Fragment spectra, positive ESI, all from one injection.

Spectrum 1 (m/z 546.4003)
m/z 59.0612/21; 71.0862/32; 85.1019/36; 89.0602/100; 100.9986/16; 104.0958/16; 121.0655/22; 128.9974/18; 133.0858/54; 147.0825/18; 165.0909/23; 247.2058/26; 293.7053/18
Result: Likely formula C29H52O8 ([M+NH4]+, ion C29H56NO8+). Class: Phenol ethers. (p = 0.94). RT = 363 s Energy setting: 30.
Assigned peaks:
  247.2058 = C17H27O+
  165.0909 = C10H13O2+
  121.0655 = C8H9O+
  85.1019 = C6H13+
  71.0862 = C5H11+
Structure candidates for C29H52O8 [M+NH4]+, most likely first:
  CCCCCCCCCc1ccc(OCCOCCOCCOCCOCCOCCOCCO)cc1 (0.49)
  CCCCCCC(C)(C)c1ccc(OCCOCCOCCOCCOCCOCCOCCO)cc1 (0.06)
  CCC(C)CCC(CC)c1ccc(OCCOCCOCCOCCOCCOCCOCCO)cc1 (0.05)
  CC(C)CCCCCCc1ccc(OCCOCCOCCOCCOCCOCCOCCO)cc1 (0.03)
  not listed (0.37)

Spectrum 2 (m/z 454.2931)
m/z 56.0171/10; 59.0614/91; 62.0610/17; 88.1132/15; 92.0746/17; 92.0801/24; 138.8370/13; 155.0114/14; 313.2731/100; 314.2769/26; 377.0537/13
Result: Fragments are those of a lysophosphatidylethanolamine. Mass fits LPE 16:0, C21H44NO7P, as [M+H]+. RT = 376 s Energy setting: 30.
Assigned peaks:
  155.0114 = C3H8O5P+
  88.1132 = C5H14N+
  62.0610 = C2H8NO+

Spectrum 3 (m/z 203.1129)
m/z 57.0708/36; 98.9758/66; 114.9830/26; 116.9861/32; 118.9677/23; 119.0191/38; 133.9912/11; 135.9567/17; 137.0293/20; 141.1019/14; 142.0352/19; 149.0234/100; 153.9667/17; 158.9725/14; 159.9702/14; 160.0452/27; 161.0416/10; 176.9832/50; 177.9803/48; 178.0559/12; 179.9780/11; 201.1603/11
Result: Unknown. RT = 342 s Energy setting: 30.

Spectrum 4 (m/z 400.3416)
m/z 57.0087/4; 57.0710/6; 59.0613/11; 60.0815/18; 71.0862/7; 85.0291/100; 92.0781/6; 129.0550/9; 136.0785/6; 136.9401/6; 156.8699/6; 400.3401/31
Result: Ion formula C23H46NO4+; adduct and structure open. (p = 1.00). RT = 351 s Energy setting: 30.
Assigned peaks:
  400.3401 = C23H46NO4+ (precursor)
  129.0550 = C6H9O3+
  85.0291 = C4H5O2+
  71.0862 = C5H11+
  60.0815 = C3H10N+
  57.0710 = C4H9+

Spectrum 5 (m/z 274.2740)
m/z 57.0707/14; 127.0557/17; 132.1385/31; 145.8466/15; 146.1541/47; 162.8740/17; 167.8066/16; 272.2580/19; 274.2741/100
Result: Ion formula C16H36NO2+; adduct and structure open. (p = 0.97). RT = 351 s Energy setting: 30.
Assigned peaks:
  274.2741 = C16H36NO2+ (precursor)
  146.1541 = C8H20NO+
  132.1385 = C7H18NO+
  57.0707 = C4H9+

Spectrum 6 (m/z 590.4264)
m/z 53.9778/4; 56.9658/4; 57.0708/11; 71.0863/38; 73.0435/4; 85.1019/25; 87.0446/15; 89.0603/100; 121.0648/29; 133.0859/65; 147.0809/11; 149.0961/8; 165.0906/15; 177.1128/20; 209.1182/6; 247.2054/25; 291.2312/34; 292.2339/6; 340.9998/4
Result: Likely formula C31H56O9 ([M+NH4]+, ion C31H60NO9+). (p = 0.98). RT = 318 s Energy setting: 30.
Assigned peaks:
  209.1182 = C12H17O3+
  149.0961 = C10H13O+
  147.0809 = C10H11O+
  121.0648 = C8H9O+
  87.0446 = C4H7O2+
  85.1019 = C6H13+
  71.0863 = C5H11+
  57.0708 = C4H9+
Structure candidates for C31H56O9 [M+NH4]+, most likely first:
  CCCCCCCCCc1ccc(OCCOCCOCCOCCOCCOCCOCCOCCO)cc1 (0.42)
  CCCCCCC(C)(C)c1ccc(OCCOCCOCCOCCOCCOCCOCCOCCO)cc1 (0.07)
  CCC(C)CCC(CC)c1ccc(OCCOCCOCCOCCOCCOCCOCCOCCO)cc1 (0.03)
  not listed (0.48)

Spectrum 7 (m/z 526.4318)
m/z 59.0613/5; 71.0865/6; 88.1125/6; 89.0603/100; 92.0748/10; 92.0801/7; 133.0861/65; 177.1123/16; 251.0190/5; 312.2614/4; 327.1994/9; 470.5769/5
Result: Likely formula C27H56O8 ([M+NH4]+, ion C27H60NO8+). Class: Organooxygen compounds. (p = 0.95). RT = 372 s Energy setting: 30.
Assigned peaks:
  71.0865 = C5H11+
Structure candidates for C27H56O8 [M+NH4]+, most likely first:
  CCCCCCCCCCCCCOCCOCCOCCOCCOCCOCCOCCO (0.19)
  CCCCCCCCCCCC(C)OCCOCCOCCOCCOCCOCCOCCO (in silico) (0.10)
  not listed (0.71)

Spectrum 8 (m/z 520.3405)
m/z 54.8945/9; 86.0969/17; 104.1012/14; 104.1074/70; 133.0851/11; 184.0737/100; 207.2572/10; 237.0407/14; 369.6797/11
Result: Fragments are those of a lysophosphatidylcholine. Mass fits LPC 18:2, C26H50NO7P, as [M+H]+. RT = 340 s Energy setting: 30.
Assigned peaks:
  184.0737 = C5H15NO4P+
  104.1074 = C5H14NO+
  86.0969 = C5H12N+

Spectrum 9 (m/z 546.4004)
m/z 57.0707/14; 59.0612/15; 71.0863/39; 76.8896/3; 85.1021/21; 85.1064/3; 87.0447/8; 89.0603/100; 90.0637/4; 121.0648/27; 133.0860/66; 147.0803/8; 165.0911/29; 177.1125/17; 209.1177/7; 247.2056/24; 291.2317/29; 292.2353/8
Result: Likely formula C29H52O8 ([M+NH4]+, ion C29H56NO8+). Class: Phenol ethers. (p = 0.98). RT = 330 s Energy setting: 30.
Assigned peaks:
  209.1177 = C12H17O3+
  165.0911 = C10H13O2+
  147.0803 = C10H11O+
  121.0648 = C8H9O+
  87.0447 = C4H7O2+
  85.1021 = C6H13+
  71.0863 = C5H11+
  57.0707 = C4H9+
Structure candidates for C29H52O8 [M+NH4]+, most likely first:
  CCCCCCCCCc1ccc(OCCOCCOCCOCCOCCOCCOCCO)cc1 (0.49)
  CCCCCCC(C)(C)c1ccc(OCCOCCOCCOCCOCCOCCOCCO)cc1 (0.06)
  CCC(C)CCC(CC)c1ccc(OCCOCCOCCOCCOCCOCCOCCO)cc1 (0.05)
  CC(C)CCCCCCc1ccc(OCCOCCOCCOCCOCCOCCOCCO)cc1 (0.03)
  not listed (0.37)

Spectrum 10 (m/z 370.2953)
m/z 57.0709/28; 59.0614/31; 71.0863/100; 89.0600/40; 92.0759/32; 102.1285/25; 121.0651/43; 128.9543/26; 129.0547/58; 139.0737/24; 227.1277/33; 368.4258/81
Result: Ion formula C21H40NO4+; adduct and structure open. (p = 0.99). RT = 358 s Energy setting: 30.
Assigned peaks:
  227.1277 = C12H19O4+
  129.0547 = C6H9O3+
  121.0651 = C8H9O+
  71.0863 = C5H11+
  57.0709 = C4H9+

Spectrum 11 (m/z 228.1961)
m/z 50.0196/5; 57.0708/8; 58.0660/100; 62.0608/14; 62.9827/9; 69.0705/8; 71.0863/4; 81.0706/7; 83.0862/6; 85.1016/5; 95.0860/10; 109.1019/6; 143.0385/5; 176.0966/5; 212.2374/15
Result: Ion formula C13H26NO2+; adduct and structure open. (p = 0.99). RT = 371 s Energy setting: 30.
Assigned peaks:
  109.1019 = C8H13+
  95.0860 = C7H11+
  85.1016 = C6H13+
  83.0862 = C6H11+
  81.0706 = C6H9+
  71.0863 = C5H11+
  69.0705 = C5H9+
  62.0608 = C2H8NO+
  58.0660 = C3H8N+
  57.0708 = C4H9+

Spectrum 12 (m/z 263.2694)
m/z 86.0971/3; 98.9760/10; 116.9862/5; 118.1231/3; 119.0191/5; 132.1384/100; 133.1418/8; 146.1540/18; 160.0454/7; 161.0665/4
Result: Ion formula C14H35N2O2+; adduct and structure open. This ion alone may not settle the call. (p = 0.90). RT = 365 s Energy setting: 30.
Assigned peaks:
  146.1540 = C8H20NO+
  132.1384 = C7H18NO+

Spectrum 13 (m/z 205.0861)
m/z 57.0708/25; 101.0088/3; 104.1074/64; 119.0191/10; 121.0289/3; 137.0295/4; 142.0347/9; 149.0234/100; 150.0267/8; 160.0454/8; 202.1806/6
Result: Ion formula C12H13O3+; adduct and structure open. (p = 0.94). RT = 302 s Energy setting: 30.
Assigned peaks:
  149.0234 = C8H5O3+ (C4H8 lost)
  57.0708 = C4H9+

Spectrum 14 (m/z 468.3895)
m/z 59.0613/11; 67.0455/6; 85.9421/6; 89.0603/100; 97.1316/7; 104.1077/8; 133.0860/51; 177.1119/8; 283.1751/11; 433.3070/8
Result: Likely formula C24H50O7 ([M+NH4]+, ion C24H54NO7+). Class: Organooxygen compounds. (p = 0.95). RT = 356 s Energy setting: 30.
Structure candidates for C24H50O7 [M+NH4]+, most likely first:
  Hexaethylene glycol monododecyl ether, CCCCCCCCCCCCOCCOCCOCCOCCOCCOCCO (0.18)
  CCCCCCCCCCC(C)OCCOCCOCCOCCOCCOCCO (in silico) (0.05)
  CC(C)CC(C)CC(CC(C)C)OCCOCCOCCOCCOCCOCCO (0.04)
  not listed (0.73)

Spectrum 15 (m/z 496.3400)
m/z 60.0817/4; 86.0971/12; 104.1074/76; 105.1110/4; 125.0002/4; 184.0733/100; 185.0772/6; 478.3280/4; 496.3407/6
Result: LPC 16:0, C24H50NO7P, [M+H]+; lysophosphatidylcholine by its class-specific fragments. RT = 368 s Energy setting: 30.
Assigned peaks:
  496.3407 = C24H51NO7P+ (precursor)
  184.0733 = C5H15NO4P+
  125.0002 = C2H6O4P+
  104.1074 = C5H14NO+
  86.0971 = C5H12N+

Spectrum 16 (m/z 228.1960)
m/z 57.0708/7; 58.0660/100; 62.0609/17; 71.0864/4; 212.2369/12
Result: Ion formula C13H26NO2+; adduct and structure open. (p = 0.99). RT = 311 s Energy setting: 30.
Assigned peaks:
  71.0864 = C5H11+
  62.0609 = C2H8NO+
  58.0660 = C3H8N+
  57.0708 = C4H9+

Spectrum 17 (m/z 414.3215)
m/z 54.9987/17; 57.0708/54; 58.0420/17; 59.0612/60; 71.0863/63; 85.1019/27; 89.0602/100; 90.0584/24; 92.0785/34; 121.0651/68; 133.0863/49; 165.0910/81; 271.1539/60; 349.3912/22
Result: Likely formula C23H40O5 ([M+NH4]+, ion C23H44NO5+). (p = 0.97). RT = 347 s Energy setting: 30.
Assigned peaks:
  165.0910 = C10H13O2+
  121.0651 = C8H9O+
  85.1019 = C6H13+
  71.0863 = C5H11+
  57.0708 = C4H9+

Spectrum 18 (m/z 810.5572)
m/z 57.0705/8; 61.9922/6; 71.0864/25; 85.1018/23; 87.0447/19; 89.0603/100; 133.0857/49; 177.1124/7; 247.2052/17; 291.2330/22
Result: Likely formula C41H76O14 ([M+NH4]+, ion C41H80NO14+). (p = 0.93). RT = 301 s Energy setting: 30.
Assigned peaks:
  291.2330 = C19H31O2+
  177.1124 = C8H17O4+
  133.0857 = C6H13O3+
  89.0603 = C4H9O2+
  87.0447 = C4H7O2+
  85.1018 = C6H13+
  71.0864 = C5H11+
  57.0705 = C4H9+
Structure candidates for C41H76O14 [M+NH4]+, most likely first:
  CCCCCCCCCc1ccc(OCCOCCOCCOCCOCCOCCOCCOCCOCCOCCOCCOCCOCCO)cc1 (0.46)
  CCCCCCC(C)(C)c1ccc(OCCOCCOCCOCCOCCOCCOCCOCCOCCOCCOCCOCCOCCO)cc1 (0.07)
  CCC(C)CCC(CC)c1ccc(OCCOCCOCCOCCOCCOCCOCCOCCOCCOCCOCCOCCOCCO)cc1 (0.05)
  CCCCCC(C)(CC)c1ccc(OCCOCCOCCOCCOCCOCCOCCOCCOCCOCCOCCOCCOCCO)cc1 (0.04)
  not listed (0.38)

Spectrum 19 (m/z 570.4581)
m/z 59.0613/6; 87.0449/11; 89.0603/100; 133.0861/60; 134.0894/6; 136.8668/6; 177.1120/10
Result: Likely formula C29H60O9 ([M+NH4]+, ion C29H64NO9+). (p = 0.95). RT = 378 s Energy setting: 30.
Assigned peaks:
  177.1120 = C8H17O4+
  133.0861 = C6H13O3+
  89.0603 = C4H9O2+
  87.0449 = C4H7O2+
Structure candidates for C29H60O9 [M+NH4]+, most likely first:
  CCCCCCCCCCCC(C)OCCOCCOCCOCCOCCOCCOCCOCCO (0.26)
  CCCCCCCCCCCCCOCCOCCOCCOCCOCCOCCOCCOCCO (0.14)
  CCCCCCCCCCC(CC)OCCOCCOCCOCCOCCOCCOCCOCCO (in silico) (0.04)
  CCCCCCC(CCCCCC)OCCOCCOCCOCCOCCOCCOCCOCCO (in silico) (0.03)
  not listed (0.53)

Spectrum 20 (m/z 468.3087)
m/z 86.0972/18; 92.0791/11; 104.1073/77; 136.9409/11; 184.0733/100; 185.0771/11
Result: Fragments are those of a lysophosphatidylcholine. Mass fits LPC 14:0, C22H46NO7P, as [M+H]+. RT = 303 s Energy setting: 30.
Assigned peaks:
  184.0733 = C5H15NO4P+
  104.1073 = C5H14NO+
  86.0972 = C5H12N+

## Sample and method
Sample origin: Homo sapiens
MS platform: Thermo Q Exactive Orbitrap
Run details: genotype: IFITM3 overexpression; material: cultured cells; strain: THP1; group: THP1 Oe-IFITM3; chromatography: Reversed phase; ACQUITY UPLC HSS T3 (150 x 2.1mm,1.8um)
Project: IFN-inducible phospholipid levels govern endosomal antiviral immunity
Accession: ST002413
